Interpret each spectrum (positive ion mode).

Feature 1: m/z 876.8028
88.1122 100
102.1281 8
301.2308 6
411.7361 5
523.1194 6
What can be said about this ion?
The ion is C55H106NO6+.

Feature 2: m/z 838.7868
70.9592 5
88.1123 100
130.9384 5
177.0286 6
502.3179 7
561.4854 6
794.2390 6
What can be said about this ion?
The ion is C52H104NO6+.

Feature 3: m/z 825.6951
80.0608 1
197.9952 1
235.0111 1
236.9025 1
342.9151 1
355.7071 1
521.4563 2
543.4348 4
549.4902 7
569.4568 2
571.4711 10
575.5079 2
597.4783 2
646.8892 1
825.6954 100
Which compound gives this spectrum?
Best ion formula, uncertain: C51H94NaO6+.
Fragment ions: 549.4902 = C35H65O4+; 569.4568 = C35H62NaO4+; 825.6954 = C51H94NaO6+ precursor

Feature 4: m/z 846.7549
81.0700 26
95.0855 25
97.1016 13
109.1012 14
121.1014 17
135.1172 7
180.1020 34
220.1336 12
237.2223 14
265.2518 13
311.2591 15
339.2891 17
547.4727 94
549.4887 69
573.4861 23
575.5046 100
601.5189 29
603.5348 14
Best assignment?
The ion is C53H100NO6+. Class: Glycerolipids.
Fragment ions: 81.0700 = C6H9+; 95.0855 = C7H11+; 97.1016 = C7H13+; 109.1012 = C8H13+; 121.1014 = C9H13+; 135.1172 = C10H15+; 180.1020 = C10H14NO2+; 220.1336 = C13H18NO2+; 237.2223 = C16H29O+; 265.2518 = C18H33O+; 311.2591 = C19H35O3+; 339.2891 = C21H39O3+; 547.4727 = C35H63O4+; 549.4887 = C35H65O4+; 573.4861 = C37H65O4+; 575.5046 = C37H67O4+; 601.5189 = C39H69O4+; 603.5348 = C39H71O4+

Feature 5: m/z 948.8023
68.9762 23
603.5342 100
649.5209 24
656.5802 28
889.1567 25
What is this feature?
The ion is C61H106NO6+.
Fragment ions: 603.5342 = C39H71O4+; 649.5209 = C43H69O4+

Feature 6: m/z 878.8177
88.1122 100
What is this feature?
The ion is C55H108NO6+.

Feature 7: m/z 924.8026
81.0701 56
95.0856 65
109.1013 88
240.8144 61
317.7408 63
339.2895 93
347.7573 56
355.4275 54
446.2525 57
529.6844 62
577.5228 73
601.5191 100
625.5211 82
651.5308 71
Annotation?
The ion is C59H106NO6+. Class: Glycerolipids.
Fragment ions: 81.0701 = C6H9+; 95.0856 = C7H11+; 109.1013 = C8H13+; 339.2895 = C21H39O3+; 446.2525 = C25H36NO6+; 577.5228 = C40H67NO+•; 601.5191 = C39H69O4+; 625.5211 = C41H69O4+

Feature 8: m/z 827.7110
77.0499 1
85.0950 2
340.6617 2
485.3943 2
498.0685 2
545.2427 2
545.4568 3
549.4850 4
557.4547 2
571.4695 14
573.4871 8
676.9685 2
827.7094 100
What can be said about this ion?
Ion C51H96NaO6+, likely [M+Na]+ of C51H96O6; structure open. Class: Glycerolipids.
Fragment ions: 549.4850 = C33H66NaO4+; 557.4547 = C34H62NaO4+; 571.4695 = C35H64NaO4+; 827.7094 = C51H96NaO6+ precursor

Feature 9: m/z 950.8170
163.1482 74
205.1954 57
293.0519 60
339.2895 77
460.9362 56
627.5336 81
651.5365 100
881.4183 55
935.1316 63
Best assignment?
Level 3: TG 58:7 | C61H104O6 | [M+NH4]+.
Fragment ions: 163.1482 = C12H19+; 205.1954 = C15H25+; 339.2895 = C21H39O3+; 627.5336 = C41H71O4+; 651.5365 = C43H71O4+

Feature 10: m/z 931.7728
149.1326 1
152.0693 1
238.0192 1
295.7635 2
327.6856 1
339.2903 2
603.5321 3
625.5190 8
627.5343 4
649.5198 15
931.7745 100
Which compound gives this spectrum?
Best ion formula, uncertain: C59H104NaO6+.
Fragment ions: 149.1326 = C11H17+; 339.2903 = C21H39O3+; 603.5321 = C37H72NaO4+; 931.7745 = C59H104NaO6+ precursor

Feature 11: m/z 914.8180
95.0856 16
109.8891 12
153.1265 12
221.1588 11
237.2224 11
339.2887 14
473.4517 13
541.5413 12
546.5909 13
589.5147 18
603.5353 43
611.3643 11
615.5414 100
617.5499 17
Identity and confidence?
The ion is C58H108NO6+.
Fragment ions: 95.0856 = C7H11+; 237.2224 = C16H29O+; 339.2887 = C21H39O3+; 603.5353 = C39H71O4+; 617.5499 = C40H73O4+

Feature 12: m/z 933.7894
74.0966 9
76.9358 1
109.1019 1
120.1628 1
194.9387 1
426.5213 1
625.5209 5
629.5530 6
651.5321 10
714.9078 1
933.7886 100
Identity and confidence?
Ion C59H106NaO6+, likely [M+Na]+ of C59H106O6; structure open. Class: Glycerolipids.
Fragment ions: 109.1019 = C8H13+; 625.5209 = C41H69O4+; 629.5530 = C41H73O4+; 933.7886 = C59H106NaO6+ precursor

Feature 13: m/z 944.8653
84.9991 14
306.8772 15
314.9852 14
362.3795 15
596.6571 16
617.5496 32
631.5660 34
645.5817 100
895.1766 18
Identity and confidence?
Lipid: TG 57:3 (C60H110O6, [M+NH4]+).
Fragment ions: 362.3795 = C25H48N+; 617.5496 = C40H73O4+; 631.5660 = C41H75O4+; 645.5817 = C42H77O4+

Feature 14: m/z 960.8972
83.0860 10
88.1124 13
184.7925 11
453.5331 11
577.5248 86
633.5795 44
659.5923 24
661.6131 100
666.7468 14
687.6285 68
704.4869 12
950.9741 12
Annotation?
Best ion formula, uncertain: C61H118NO6+.
Fragment ions: 83.0860 = C6H11+; 633.5795 = C41H77O4+; 661.6131 = C43H81O4+; 687.6285 = C45H83O4+

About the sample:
Organism or sample type: Homo sapiens
Mass spectrometer: Thermo Q Exactive Orbitrap
Strain: LNCaP AI
Extract: butanol-methanol (1:1)
Method: positive polarity, reversed-phase C18
Material: LNCaP AI cells
Sample: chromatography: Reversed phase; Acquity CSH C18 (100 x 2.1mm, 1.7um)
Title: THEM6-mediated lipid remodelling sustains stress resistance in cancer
